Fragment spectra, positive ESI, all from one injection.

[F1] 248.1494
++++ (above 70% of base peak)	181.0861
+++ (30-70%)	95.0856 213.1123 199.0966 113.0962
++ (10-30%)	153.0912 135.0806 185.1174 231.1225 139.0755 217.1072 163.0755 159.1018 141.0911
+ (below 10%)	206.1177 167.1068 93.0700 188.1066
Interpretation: Ion C11H22NO5+, likely [M+NH4]+ of C11H18O5; structure open. Confidence 0.99. Retention time: 5.2 min.
Peaks: m/z 93.0700 C7H9+; m/z 95.0856 C7H11+; m/z 113.0962 C7H13O+; m/z 135.0806 C9H11O+; m/z 139.0755 C8H11O2+; m/z 141.0911 C8H13O2+; m/z 153.0912 C9H13O2+ (loss of C2H9NO3); m/z 159.1018 C8H15O3+ (loss of C3H7NO2); m/z 163.0755 C10H11O2+ (loss of CH11NO3); m/z 167.1068 C10H15O2+ (loss of CH7NO3); m/z 181.0861 C10H13O3+ (loss of CH9NO2); m/z 185.1174 C10H17O3+ (loss of CH5NO2); m/z 199.0966 C10H15O4+ (loss of CH7NO); m/z 213.1123 C11H17O4+ (loss of H2O + NH3); m/z 217.1072 C10H17O5+ (loss of CH5N); m/z 231.1225 C11H19O5+ (loss of NH3)

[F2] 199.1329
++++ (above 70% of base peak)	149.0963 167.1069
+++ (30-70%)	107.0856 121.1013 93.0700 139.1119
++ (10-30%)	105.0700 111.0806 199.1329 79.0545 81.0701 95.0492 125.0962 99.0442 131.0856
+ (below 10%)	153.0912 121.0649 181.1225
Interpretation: Ion C11H19O3+, likely [M+H]+ of C11H18O3; structure open. Confidence 0.83. Retention time: 5.3 min.
Peaks: m/z 79.0545 C6H7+; m/z 81.0701 C6H9+; m/z 93.0700 C7H9+; m/z 95.0492 C6H7O+; m/z 99.0442 C5H7O2+; m/z 105.0700 C8H9+ (loss of C3H10O3); m/z 107.0856 C8H11+ (loss of C3H8O3); m/z 111.0806 C7H11O+ (loss of C4H8O2); m/z 121.0649 C8H9O+ (loss of C3H10O2); m/z 121.1013 C9H13+ (loss of C2H6O3); m/z 125.0962 C8H13O+ (loss of C3H6O2); m/z 131.0856 C10H11+ (loss of CH8O3); m/z 139.1119 C9H15O+ (loss of C2H4O2); m/z 149.0963 C10H13O+ (loss of CH6O2); m/z 153.0912 C9H13O2+ (loss of C2H6O); m/z 167.1069 C10H15O2+ (loss of CH4O); m/z 181.1225 C11H17O2+ (loss of H2O); m/z 199.1329 precursor

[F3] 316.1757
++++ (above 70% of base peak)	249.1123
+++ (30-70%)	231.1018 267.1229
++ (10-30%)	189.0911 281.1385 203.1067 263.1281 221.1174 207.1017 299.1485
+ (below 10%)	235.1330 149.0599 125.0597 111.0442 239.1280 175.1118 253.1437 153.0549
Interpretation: Ion C15H26NO6+, likely [M+NH4]+ of C15H22O6; structure open. Confidence 0.99. Retention time: 5.7 min.
Peaks: m/z 111.0442 C6H7O2+; m/z 125.0597 C7H9O2+; m/z 149.0599 C9H9O2+; m/z 153.0549 C8H9O3+; m/z 175.1118 C12H15O+; m/z 189.0911 C12H13O2+; m/z 203.1067 C13H15O2+; m/z 207.1017 C12H15O3+; m/z 221.1174 C13H17O3+ (loss of C2H9NO3); m/z 231.1018 C14H15O3+ (loss of CH11NO3); m/z 235.1330 C14H19O3+ (loss of CH7NO3); m/z 239.1280 C13H19O4+ (loss of C2H7NO2); m/z 249.1123 C14H17O4+ (loss of CH9NO2); m/z 253.1437 C14H21O4+ (loss of CH5NO2); m/z 263.1281 C15H19O4+ (loss of 2 H2O + NH3); m/z 267.1229 C14H19O5+ (loss of CH7NO); m/z 281.1385 C15H21O5+ (loss of H2O + NH3); m/z 299.1485 C15H23O6+ (loss of NH3)

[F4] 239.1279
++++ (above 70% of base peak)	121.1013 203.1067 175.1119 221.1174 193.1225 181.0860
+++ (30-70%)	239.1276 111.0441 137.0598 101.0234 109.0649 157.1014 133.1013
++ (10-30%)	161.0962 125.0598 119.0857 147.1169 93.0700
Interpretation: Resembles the [M+H-H2O]+ spectrum of artemisinin (CC1CCC2C(C)C(=O)OC3OC4(C)CCC1C32OO4, m/z 265.1434); the precursor differs by -C2H2. Ion formula C13H19O4+. The link is tentative. Retention time: 5.5 min.
Peaks: m/z 93.0700 C7H9+; m/z 109.0649 C7H9O+; m/z 119.0857 C9H11+; m/z 121.1013 C9H13+; m/z 125.0598 C7H9O2+; m/z 133.1013 C10H13+; m/z 147.1169 C11H15+ (loss of C2H4O4); m/z 157.1014 C12H13+ (loss of CH6O4); m/z 161.0962 C11H13O+ (loss of C2H6O3); m/z 175.1119 C12H15O+ (loss of CH2O2 + H2O); m/z 181.0860 C10H13O3+ (loss of C3H6O); m/z 193.1225 C12H17O2+ (loss of CH2O2); m/z 203.1067 C13H15O2+ (loss of 2 H2O); m/z 221.1174 C13H17O3+ (loss of H2O); m/z 239.1276 precursor

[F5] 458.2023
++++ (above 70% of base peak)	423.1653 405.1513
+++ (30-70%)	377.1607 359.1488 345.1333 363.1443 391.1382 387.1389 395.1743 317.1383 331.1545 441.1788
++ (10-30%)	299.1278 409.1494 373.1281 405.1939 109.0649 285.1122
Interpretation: Ion formula C21H32NO10+; adduct and structure open. Confidence 0.99. Retention time: 5.4 min.
Peaks: m/z 109.0649 C7H9O+; m/z 299.1278 C18H19O4+; m/z 317.1383 C18H21O5+; m/z 331.1545 C19H23O5+; m/z 345.1333 C19H21O6+; m/z 359.1488 C20H23O6+ (loss of CH9NO4); m/z 363.1443 C19H23O7+ (loss of C2H9NO3); m/z 373.1281 C20H21O7+ (loss of CH11NO3); m/z 377.1607 C20H25O7+ (loss of CH7NO3); m/z 391.1382 C20H23O8+ (loss of CH9NO2); m/z 409.1494 C20H25O9+ (loss of CH7NO); m/z 423.1653 C21H27O9+ (loss of H2O + NH3)

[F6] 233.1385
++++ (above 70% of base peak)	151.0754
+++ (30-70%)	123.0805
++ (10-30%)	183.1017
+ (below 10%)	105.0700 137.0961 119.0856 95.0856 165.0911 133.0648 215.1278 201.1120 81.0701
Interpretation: Ion C11H21O5+, likely [M+H]+ of C11H20O5; structure open. Confidence 0.98. Retention time: 5.7 min.
Peaks: m/z 95.0856 C7H11+; m/z 105.0700 C8H9+; m/z 119.0856 C9H11+; m/z 123.0805 C8H11O+; m/z 133.0648 C9H9O+; m/z 137.0961 C9H13O+ (loss of C2H8O4); m/z 151.0754 C9H11O2+ (loss of C2H10O3); m/z 165.0911 C10H13O2+ (loss of CH8O3); m/z 183.1017 C10H15O3+ (loss of CH6O2); m/z 215.1278 C11H19O4+ (loss of H2O)

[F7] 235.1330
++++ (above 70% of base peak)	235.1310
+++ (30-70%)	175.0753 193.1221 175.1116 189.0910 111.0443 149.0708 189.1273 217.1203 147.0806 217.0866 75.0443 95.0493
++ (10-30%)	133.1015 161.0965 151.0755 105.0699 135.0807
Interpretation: Unassigned. Retention time: 5.4 min.

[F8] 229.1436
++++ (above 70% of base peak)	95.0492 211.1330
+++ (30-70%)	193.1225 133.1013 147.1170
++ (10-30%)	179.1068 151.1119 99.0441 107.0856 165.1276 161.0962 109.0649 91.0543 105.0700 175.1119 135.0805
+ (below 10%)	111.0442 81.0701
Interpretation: Ion formula C12H21O4+; adduct and structure open. This ion alone may not settle the call. Confidence 0.98. Retention time: 5.7 min.
Peaks: m/z 81.0701 C6H9+; m/z 91.0543 C7H7+; m/z 95.0492 C6H7O+; m/z 99.0441 C5H7O2+; m/z 105.0700 C8H9+; m/z 107.0856 C8H11+; m/z 109.0649 C7H9O+; m/z 111.0442 C6H7O2+; m/z 133.1013 C10H13+ (loss of C2H8O4); m/z 135.0805 C9H11O+ (loss of C3H10O3); m/z 147.1170 C11H15+ (loss of CH6O4); m/z 151.1119 C10H15O+ (loss of C2H6O3); m/z 161.0962 C11H13O+ (loss of CH8O3); m/z 165.1276 C11H17O+ (loss of CH2O2 + H2O); m/z 175.1119 C12H15O+ (loss of 3 H2O); m/z 179.1068 C11H15O2+ (loss of CH6O2); m/z 193.1225 C12H17O2+ (loss of 2 H2O); m/z 211.1330 C12H19O3+ (loss of H2O)

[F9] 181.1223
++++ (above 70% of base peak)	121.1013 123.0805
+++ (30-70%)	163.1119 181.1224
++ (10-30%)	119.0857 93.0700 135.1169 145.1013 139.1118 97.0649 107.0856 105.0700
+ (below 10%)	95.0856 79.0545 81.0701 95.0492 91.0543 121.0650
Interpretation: Ion formula C11H17O2+; adduct and structure open. Possibly formed in the source. Confidence 1.00. Retention time: 5.6 min.
Peaks: m/z 79.0545 C6H7+; m/z 81.0701 C6H9+; m/z 91.0543 C7H7+ (loss of C4H10O2); m/z 93.0700 C7H9+ (loss of C4H8O2); m/z 95.0492 C6H7O+ (loss of C5H10O); m/z 95.0856 C7H11+ (loss of C4H6O2); m/z 97.0649 C6H9O+ (loss of C5H8O); m/z 105.0700 C8H9+ (loss of C3H8O2); m/z 107.0856 C8H11+ (loss of C3H6O2); m/z 119.0857 C9H11+ (loss of C2H6O2); m/z 121.0650 C8H9O+ (loss of C3H8O); m/z 121.1013 C9H13+ (loss of C2H4O2); m/z 123.0805 C8H11O+ (loss of C3H6O); m/z 135.1169 C10H15+ (loss of CH2O2); m/z 139.1118 C9H15O+ (loss of C2H2O); m/z 145.1013 C11H13+ (loss of 2 H2O); m/z 163.1119 C11H15O+ (loss of H2O); m/z 181.1224 precursor

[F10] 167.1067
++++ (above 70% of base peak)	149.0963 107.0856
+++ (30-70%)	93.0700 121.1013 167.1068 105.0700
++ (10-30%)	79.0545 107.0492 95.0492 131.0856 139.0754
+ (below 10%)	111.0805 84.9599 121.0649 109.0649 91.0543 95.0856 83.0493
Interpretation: Ion formula C10H15O2+; adduct and structure open. Possibly formed in the source. Confidence 1.00. Retention time: 5.2 min.
Peaks: m/z 79.0545 C6H7+ (loss of C4H8O2); m/z 83.0493 C5H7O+ (loss of C5H8O); m/z 91.0543 C7H7+ (loss of C3H8O2); m/z 93.0700 C7H9+ (loss of C3H6O2); m/z 95.0492 C6H7O+ (loss of C4H8O); m/z 95.0856 C7H11+ (loss of C3H4O2); m/z 105.0700 C8H9+ (loss of C2H6O2); m/z 107.0492 C7H7O+ (loss of C3H8O); m/z 107.0856 C8H11+ (loss of C2H4O2); m/z 109.0649 C7H9O+ (loss of C3H6O); m/z 111.0805 C7H11O+ (loss of C3H4O); m/z 121.0649 C8H9O+ (loss of C2H6O); m/z 121.1013 C9H13+ (loss of CH2O2); m/z 131.0856 C10H11+ (loss of 2 H2O); m/z 139.0754 C8H11O2+ (loss of C2H4); m/z 149.0963 C10H13O+ (loss of H2O); m/z 167.1068 precursor

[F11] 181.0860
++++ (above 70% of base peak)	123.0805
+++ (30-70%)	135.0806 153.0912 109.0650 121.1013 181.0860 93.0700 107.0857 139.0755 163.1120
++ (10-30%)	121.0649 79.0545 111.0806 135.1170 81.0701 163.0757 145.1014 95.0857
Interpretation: Ion formula C10H13O3+; adduct and structure open. Confidence 1.00. Retention time: 5.2 min.
Peaks: m/z 79.0545 C6H7+; m/z 81.0701 C6H9+; m/z 93.0700 C7H9+ (loss of C3H4O3); m/z 95.0857 C7H11+ (loss of C3H2O3); m/z 107.0857 C8H11+ (loss of C2H2O3); m/z 109.0650 C7H9O+ (loss of C3H4O2); m/z 111.0806 C7H11O+ (loss of C3H2O2); m/z 121.0649 C8H9O+ (loss of C2H4O2); m/z 123.0805 C8H11O+ (loss of C2H2O2); m/z 135.0806 C9H11O+ (loss of CH2O2); m/z 139.0755 C8H11O2+ (loss of C2H2O); m/z 153.0912 C9H13O2+ (loss of CO); m/z 163.0757 C10H11O2+ (loss of H2O); m/z 181.0860 precursor

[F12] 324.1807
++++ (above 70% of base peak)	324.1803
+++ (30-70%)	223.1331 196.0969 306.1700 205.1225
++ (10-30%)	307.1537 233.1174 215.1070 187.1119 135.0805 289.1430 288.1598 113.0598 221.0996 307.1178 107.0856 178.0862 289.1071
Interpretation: Ion formula C17H26NO5+; adduct and structure open. Confidence 1.00. Retention time: 5.5 min.
Peaks: m/z 107.0856 C8H11+; m/z 113.0598 C6H9O2+; m/z 135.0805 C9H11O+; m/z 178.0862 C10H12NO2+; m/z 187.1119 C13H15O+; m/z 196.0969 C10H14NO3+; m/z 205.1225 C13H17O2+; m/z 215.1070 C14H15O2+; m/z 223.1331 C13H19O3+; m/z 233.1174 C14H17O3+ (loss of C3H9NO2); m/z 288.1598 C17H22NO3+ (loss of 2 H2O); m/z 289.1430 C17H21O4+ (loss of H2O + NH3); m/z 306.1700 C17H24NO4+ (loss of H2O); m/z 307.1537 C17H23O5+ (loss of NH3); m/z 324.1803 precursor

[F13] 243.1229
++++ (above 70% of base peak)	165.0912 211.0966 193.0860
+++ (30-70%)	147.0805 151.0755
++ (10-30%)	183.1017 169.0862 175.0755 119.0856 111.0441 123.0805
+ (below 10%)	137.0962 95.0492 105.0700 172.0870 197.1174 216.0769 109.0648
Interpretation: Ion C12H19O5+, likely [M+H]+ of C12H18O5; structure open. Confidence 0.94. Retention time: 5.2 min.
Peaks: m/z 95.0492 C6H7O+; m/z 105.0700 C8H9+; m/z 109.0648 C7H9O+; m/z 111.0441 C6H7O2+; m/z 119.0856 C9H11+; m/z 123.0805 C8H11O+; m/z 137.0962 C9H13O+; m/z 147.0805 C10H11O+ (loss of C2H8O4); m/z 151.0755 C9H11O2+ (loss of C3H8O3); m/z 165.0912 C10H13O2+ (loss of C2H6O3); m/z 169.0862 C9H13O3+ (loss of C3H6O2); m/z 175.0755 C11H11O2+ (loss of CH8O3); m/z 183.1017 C10H15O3+ (loss of C2H4O2); m/z 193.0860 C11H13O3+ (loss of CH6O2); m/z 197.1174 C11H17O3+ (loss of CH2O2); m/z 211.0966 C11H15O4+ (loss of CH4O)

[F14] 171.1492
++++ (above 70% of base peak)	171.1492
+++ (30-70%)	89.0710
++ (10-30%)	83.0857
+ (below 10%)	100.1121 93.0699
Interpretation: Ion C9H19N2O+, likely [M+H]+ of C9H18N2O; structure open. Confidence 0.93. Retention time: 5.5 min.
Structure candidates for C9H18N2O [M+H]+, most likely first: 2-amino-N-cyclohexylpropanamide, CC(N)C(=O)NC1CCCCC1 8%; 2-(methylamino)-N-(1-methylcyclopentyl)acetamide, CNCC(=O)NC1(C)CCCC1 4%; 1-Cyclohexyl-3-ethylurea, CCNC(=O)NC1CCCCC1 4%; not listed 84%
Peaks: m/z 83.0857 C6H11+ (loss of C3H8N2O); m/z 89.0710 C3H9N2O+ (loss of C6H10); m/z 171.1492 precursor

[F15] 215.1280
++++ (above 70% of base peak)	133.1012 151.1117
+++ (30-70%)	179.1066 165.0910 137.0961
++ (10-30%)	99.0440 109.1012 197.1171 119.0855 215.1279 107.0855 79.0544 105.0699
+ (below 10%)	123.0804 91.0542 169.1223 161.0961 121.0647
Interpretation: Ion formula C11H19O4+; adduct and structure open. Confidence 1.00. Retention time: 5.5 min.
Peaks: m/z 79.0544 C6H7+; m/z 91.0542 C7H7+; m/z 99.0440 C5H7O2+; m/z 105.0699 C8H9+; m/z 107.0855 C8H11+; m/z 109.1012 C8H13+; m/z 119.0855 C9H11+ (loss of C2H8O4); m/z 121.0647 C8H9O+ (loss of C3H10O3); m/z 123.0804 C8H11O+ (loss of C3H8O3); m/z 133.1012 C10H13+ (loss of CH6O4); m/z 137.0961 C9H13O+ (loss of C2H6O3); m/z 151.1117 C10H15O+ (loss of CH2O2 + H2O); m/z 161.0961 C11H13O+ (loss of 3 H2O); m/z 165.0910 C10H13O2+ (loss of CH6O2); m/z 169.1223 C10H17O2+ (loss of CH2O2); m/z 179.1066 C11H15O2+ (loss of 2 H2O); m/z 197.1171 C11H17O3+ (loss of H2O); m/z 215.1279 precursor

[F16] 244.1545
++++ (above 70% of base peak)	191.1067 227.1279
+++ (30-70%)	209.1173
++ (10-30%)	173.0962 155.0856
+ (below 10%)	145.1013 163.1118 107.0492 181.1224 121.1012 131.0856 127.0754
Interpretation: Ion formula C12H22NO4+; adduct and structure open. Confidence 1.00. Retention time: 5.6 min.
Peaks: m/z 107.0492 C7H7O+; m/z 121.1012 C9H13+; m/z 145.1013 C11H13+ (loss of CH9NO4); m/z 155.0856 C12H11+ (loss of H11NO4); m/z 163.1118 C11H15O+ (loss of CH7NO3); m/z 173.0962 C12H13O+ (loss of H9NO3); m/z 181.1224 C11H17O2+ (loss of CH5NO2); m/z 191.1067 C12H15O2+ (loss of 2 H2O + NH3); m/z 209.1173 C12H17O3+ (loss of H2O + NH3); m/z 227.1279 C12H19O4+ (loss of NH3)

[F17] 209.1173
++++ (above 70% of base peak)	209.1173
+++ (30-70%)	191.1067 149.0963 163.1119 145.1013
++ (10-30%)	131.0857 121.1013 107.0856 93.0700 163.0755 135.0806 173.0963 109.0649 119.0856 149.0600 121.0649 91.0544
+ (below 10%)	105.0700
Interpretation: Ion formula C12H17O3+; adduct and structure open. Confidence 0.99. Retention time: 5.3 min.
Peaks: m/z 91.0544 C7H7+; m/z 93.0700 C7H9+; m/z 105.0700 C8H9+; m/z 107.0856 C8H11+; m/z 109.0649 C7H9O+; m/z 119.0856 C9H11+ (loss of C3H6O3); m/z 121.0649 C8H9O+ (loss of C4H8O2); m/z 121.1013 C9H13+ (loss of C3H4O3); m/z 131.0857 C10H11+ (loss of C2H6O3); m/z 135.0806 C9H11O+ (loss of C3H6O2); m/z 145.1013 C11H13+ (loss of CH2O2 + H2O); m/z 149.0600 C9H9O2+ (loss of C3H8O); m/z 149.0963 C10H13O+ (loss of C2H4O2); m/z 163.0755 C10H11O2+ (loss of C2H6O); m/z 163.1119 C11H15O+ (loss of CH2O2); m/z 173.0963 C12H13O+ (loss of 2 H2O); m/z 191.1067 C12H15O2+ (loss of H2O); m/z 209.1173 precursor

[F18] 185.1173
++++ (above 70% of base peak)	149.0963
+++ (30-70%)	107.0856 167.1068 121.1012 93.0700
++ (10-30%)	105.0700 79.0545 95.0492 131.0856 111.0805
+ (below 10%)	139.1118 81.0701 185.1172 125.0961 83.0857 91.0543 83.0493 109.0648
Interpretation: Ion formula C10H17O3+; adduct and structure open. Confidence 1.00. Retention time: 5.1 min.
Peaks: m/z 79.0545 C6H7+; m/z 81.0701 C6H9+; m/z 93.0700 C7H9+ (loss of C3H8O3); m/z 95.0492 C6H7O+ (loss of C4H10O2); m/z 105.0700 C8H9+ (loss of C2H8O3); m/z 107.0856 C8H11+ (loss of C2H6O3); m/z 111.0805 C7H11O+ (loss of C3H6O2); m/z 121.1012 C9H13+ (loss of CH2O2 + H2O); m/z 125.0961 C8H13O+ (loss of C2H4O2); m/z 131.0856 C10H11+ (loss of 3 H2O); m/z 139.1118 C9H15O+ (loss of CH2O2); m/z 149.0963 C10H13O+ (loss of 2 H2O); m/z 167.1068 C10H15O2+ (loss of H2O); m/z 185.1172 precursor

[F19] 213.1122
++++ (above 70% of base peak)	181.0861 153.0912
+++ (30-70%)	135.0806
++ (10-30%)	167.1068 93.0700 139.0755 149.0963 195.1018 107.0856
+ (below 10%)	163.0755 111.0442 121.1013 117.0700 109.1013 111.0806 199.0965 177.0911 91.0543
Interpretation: Ion formula C11H17O4+; adduct and structure open. Confidence 1.00. Retention time: 5.2 min.
Peaks: m/z 91.0543 C7H7+; m/z 93.0700 C7H9+; m/z 107.0856 C8H11+; m/z 109.1013 C8H13+; m/z 111.0442 C6H7O2+; m/z 111.0806 C7H11O+; m/z 117.0700 C9H9+ (loss of C2H8O4); m/z 121.1013 C9H13+ (loss of C2H4O4); m/z 135.0806 C9H11O+ (loss of C2H6O3); m/z 139.0755 C8H11O2+ (loss of C3H6O2); m/z 149.0963 C10H13O+ (loss of CH2O2 + H2O); m/z 153.0912 C9H13O2+ (loss of C2H4O2); m/z 163.0755 C10H11O2+ (loss of CH6O2); m/z 167.1068 C10H15O2+ (loss of CH2O2); m/z 177.0911 C11H13O2+ (loss of 2 H2O); m/z 181.0861 C10H13O3+ (loss of CH4O); m/z 195.1018 C11H15O3+ (loss of H2O); m/z 199.0965 C10H15O4+ (loss of CH2)

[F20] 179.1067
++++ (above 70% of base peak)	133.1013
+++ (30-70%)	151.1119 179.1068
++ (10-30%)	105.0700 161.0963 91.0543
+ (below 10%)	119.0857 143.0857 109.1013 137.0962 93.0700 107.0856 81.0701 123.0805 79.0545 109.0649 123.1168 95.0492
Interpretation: Ion formula C11H15O2+; adduct and structure open. Possibly formed in the source. Confidence 1.00. Co-elutes with F15, which gives this ion as a fragment: possibly formed in the source. Retention time: 5.5 min.
Peaks: m/z 81.0701 C6H9+ (loss of C5H6O2); m/z 91.0543 C7H7+ (loss of C4H8O2); m/z 93.0700 C7H9+ (loss of C4H6O2); m/z 105.0700 C8H9+ (loss of C3H6O2); m/z 107.0856 C8H11+ (loss of C3H4O2); m/z 109.1013 C8H13+ (loss of C3H2O2); m/z 119.0857 C9H11+ (loss of C2H4O2); m/z 133.1013 C10H13+ (loss of CH2O2); m/z 137.0962 C9H13O+ (loss of C2H2O); m/z 143.0857 C11H11+ (loss of 2 H2O); m/z 151.1119 C10H15O+ (loss of CO); m/z 161.0963 C11H13O+ (loss of H2O); m/z 179.1068 precursor

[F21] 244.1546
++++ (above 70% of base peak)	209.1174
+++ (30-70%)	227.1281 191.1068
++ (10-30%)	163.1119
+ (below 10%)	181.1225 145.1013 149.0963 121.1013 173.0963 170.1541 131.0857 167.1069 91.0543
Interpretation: Ion formula C12H22NO4+; adduct and structure open. Confidence 1.00. Retention time: 5.3 min.
Peaks: m/z 121.1013 C9H13+; m/z 145.1013 C11H13+ (loss of CH9NO4); m/z 149.0963 C10H13O+ (loss of C2H9NO3); m/z 163.1119 C11H15O+ (loss of CH7NO3); m/z 181.1225 C11H17O2+ (loss of CH5NO2); m/z 191.1068 C12H15O2+ (loss of 2 H2O + NH3); m/z 209.1174 C12H17O3+ (loss of H2O + NH3); m/z 227.1281 C12H19O4+ (loss of NH3)

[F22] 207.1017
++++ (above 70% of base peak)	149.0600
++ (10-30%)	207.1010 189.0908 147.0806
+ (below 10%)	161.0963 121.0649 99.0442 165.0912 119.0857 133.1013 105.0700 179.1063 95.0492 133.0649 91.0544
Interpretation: Ion formula C12H15O3+; adduct and structure open. Confidence 0.99. Retention time: 5.3 min.
Peaks: m/z 99.0442 C5H7O2+; m/z 119.0857 C9H11+ (loss of C3H4O3); m/z 121.0649 C8H9O+ (loss of C4H6O2); m/z 147.0806 C10H11O+ (loss of C2H4O2); m/z 149.0600 C9H9O2+ (loss of C3H6O); m/z 161.0963 C11H13O+ (loss of CH2O2); m/z 165.0912 C10H13O2+ (loss of C2H2O); m/z 189.0908 C12H13O2+ (loss of H2O); m/z 207.1010 precursor

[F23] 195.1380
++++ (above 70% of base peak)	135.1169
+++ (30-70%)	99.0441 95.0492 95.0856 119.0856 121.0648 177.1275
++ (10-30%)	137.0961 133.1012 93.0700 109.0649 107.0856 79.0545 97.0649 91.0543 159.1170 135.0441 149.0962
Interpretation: Ion formula C12H19O2+; adduct and structure open. Confidence 1.00. Retention time: 5.7 min.
Peaks: m/z 79.0545 C6H7+; m/z 91.0543 C7H7+; m/z 93.0700 C7H9+; m/z 95.0492 C6H7O+; m/z 95.0856 C7H11+; m/z 97.0649 C6H9O+ (loss of C6H10O); m/z 99.0441 C5H7O2+ (loss of C7H12); m/z 107.0856 C8H11+ (loss of C4H8O2); m/z 109.0649 C7H9O+ (loss of C5H10O); m/z 119.0856 C9H11+ (loss of C3H8O2); m/z 121.0648 C8H9O+ (loss of C4H10O); m/z 133.1012 C10H13+ (loss of C2H6O2); m/z 135.1169 C10H15+ (loss of C2H4O2); m/z 137.0961 C9H13O+ (loss of C3H6O); m/z 149.0962 C10H13O+ (loss of C2H6O); m/z 159.1170 C12H15+ (loss of 2 H2O); m/z 177.1275 C12H17O+ (loss of H2O)

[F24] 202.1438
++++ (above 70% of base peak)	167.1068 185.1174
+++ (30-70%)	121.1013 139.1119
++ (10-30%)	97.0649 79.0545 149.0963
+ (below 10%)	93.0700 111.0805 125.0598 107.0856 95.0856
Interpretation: Level 3: related to the [M+NH4]+ ion of gamma-Octanolactone, CCCCC1CCC(=O)O1, with +C2H2O (+42.0106 Da). Ion C10H20NO3+, neutral C10H16O3. Treat the relationship as a lead only. Retention time: 5.6 min.
Peaks: m/z 79.0545 C6H7+; m/z 97.0649 C6H9O+; m/z 107.0856 C8H11+ (loss of C2H9NO3); m/z 111.0805 C7H11O+ (loss of C3H9NO2); m/z 125.0598 C7H9O2+ (loss of C3H11NO); m/z 139.1119 C9H15O+ (loss of CH5NO2); m/z 149.0963 C10H13O+ (loss of 2 H2O + NH3); m/z 167.1068 C10H15O2+ (loss of H2O + NH3); m/z 185.1174 C10H17O3+ (loss of NH3)

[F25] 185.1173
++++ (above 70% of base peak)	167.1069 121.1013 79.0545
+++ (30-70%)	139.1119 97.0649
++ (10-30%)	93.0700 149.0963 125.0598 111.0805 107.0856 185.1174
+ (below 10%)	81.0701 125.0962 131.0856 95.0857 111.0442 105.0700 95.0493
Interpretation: Ion formula C10H17O3+; adduct and structure open. Confidence 0.99. Possibly an in-source product of F24. Retention time: 5.6 min.
Peaks: m/z 79.0545 C6H7+; m/z 81.0701 C6H9+; m/z 93.0700 C7H9+ (loss of C3H8O3); m/z 95.0857 C7H11+ (loss of C3H6O3); m/z 97.0649 C6H9O+ (loss of C4H8O2); m/z 107.0856 C8H11+ (loss of C2H6O3); m/z 111.0442 C6H7O2+ (loss of C4H10O); m/z 111.0805 C7H11O+ (loss of C3H6O2); m/z 121.1013 C9H13+ (loss of CH2O2 + H2O); m/z 125.0598 C7H9O2+ (loss of C3H8O); m/z 125.0962 C8H13O+ (loss of C2H4O2); m/z 131.0856 C10H11+ (loss of 3 H2O); m/z 139.1119 C9H15O+ (loss of CH2O2); m/z 149.0963 C10H13O+ (loss of 2 H2O); m/z 167.1069 C10H15O2+ (loss of H2O); m/z 185.1174 precursor

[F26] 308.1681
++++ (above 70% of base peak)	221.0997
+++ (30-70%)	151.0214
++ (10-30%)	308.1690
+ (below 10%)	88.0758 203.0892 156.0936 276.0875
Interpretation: Ion formula C17H26NO2S+; adduct and structure open. Confidence 0.97. Retention time: 5.3 min.
Peaks: m/z 88.0758 C4H10NO+; m/z 151.0214 C8H7OS+; m/z 203.0892 C13H15S+; m/z 221.0997 C13H17OS+ (loss of C4H9NO); m/z 308.1690 precursor

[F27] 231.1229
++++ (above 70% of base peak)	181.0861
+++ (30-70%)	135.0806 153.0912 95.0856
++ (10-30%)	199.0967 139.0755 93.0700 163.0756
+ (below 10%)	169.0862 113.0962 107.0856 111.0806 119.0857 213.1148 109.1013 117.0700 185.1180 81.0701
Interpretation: Ion formula C11H19O5+; adduct and structure open. Confidence 1.00. Retention time: 5.2 min.
Peaks: m/z 81.0701 C6H9+; m/z 93.0700 C7H9+; m/z 95.0856 C7H11+; m/z 107.0856 C8H11+; m/z 109.1013 C8H13+; m/z 111.0806 C7H11O+; m/z 113.0962 C7H13O+; m/z 117.0700 C9H9+; m/z 119.0857 C9H11+; m/z 135.0806 C9H11O+ (loss of C2H8O4); m/z 139.0755 C8H11O2+ (loss of C3H8O3); m/z 153.0912 C9H13O2+ (loss of C2H6O3); m/z 163.0756 C10H11O2+ (loss of CH8O3); m/z 169.0862 C9H13O3+ (loss of C2H6O2); m/z 181.0861 C10H13O3+ (loss of CH6O2); m/z 185.1180 C10H17O3+ (loss of CH2O2); m/z 199.0967 C10H15O4+ (loss of CH4O)

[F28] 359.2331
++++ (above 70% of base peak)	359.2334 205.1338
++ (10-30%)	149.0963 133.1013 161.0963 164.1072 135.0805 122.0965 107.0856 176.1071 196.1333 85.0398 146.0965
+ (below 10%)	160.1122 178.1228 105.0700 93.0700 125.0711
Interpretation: Ion formula C21H31N2O3+; adduct and structure open. Confidence 0.93. Retention time: 5.2 min.
Peaks: m/z 85.0398 C3H5N2O+; m/z 93.0700 C7H9+; m/z 105.0700 C8H9+; m/z 107.0856 C8H11+; m/z 122.0965 C8H12N+; m/z 125.0711 C6H9N2O+; m/z 133.1013 C10H13+; m/z 135.0805 C9H11O+; m/z 146.0965 C10H12N+; m/z 149.0963 C10H13O+; m/z 160.1122 C11H14N+; m/z 161.0963 C11H13O+; m/z 164.1072 C10H14NO+; m/z 176.1071 C11H14NO+; m/z 178.1228 C11H16NO+; m/z 196.1333 C11H18NO2+; m/z 205.1338 C12H17N2O+; m/z 359.2334 precursor

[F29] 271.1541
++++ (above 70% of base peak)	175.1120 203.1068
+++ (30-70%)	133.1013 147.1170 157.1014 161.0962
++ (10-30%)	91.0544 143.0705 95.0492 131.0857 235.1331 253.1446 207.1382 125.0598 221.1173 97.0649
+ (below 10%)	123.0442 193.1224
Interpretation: Ion formula C14H23O5+; adduct and structure open. Confidence 1.00. Retention time: 5.2 min.
Peaks: m/z 91.0544 C7H7+; m/z 95.0492 C6H7O+; m/z 97.0649 C6H9O+; m/z 123.0442 C7H7O2+; m/z 125.0598 C7H9O2+; m/z 131.0857 C10H11+; m/z 133.1013 C10H13+; m/z 143.0705 C7H11O3+; m/z 147.1170 C11H15+; m/z 157.1014 C12H13+; m/z 161.0962 C11H13O+; m/z 175.1120 C12H15O+ (loss of C2H8O4); m/z 193.1224 C12H17O2+ (loss of C2H6O3); m/z 203.1068 C13H15O2+ (loss of CH8O3); m/z 207.1382 C13H19O2+ (loss of CH2O2 + H2O); m/z 221.1173 C13H17O3+ (loss of CH6O2); m/z 235.1331 C14H19O3+ (loss of 2 H2O); m/z 253.1446 C14H21O4+ (loss of H2O)

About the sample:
Source given for the study: Ocean Environmental Samples
MS platform: Q Exactive
This injection: method: Q Exactive LC-MS
Dataset: 220420 PlumesBlooms EnvMetabOrbi
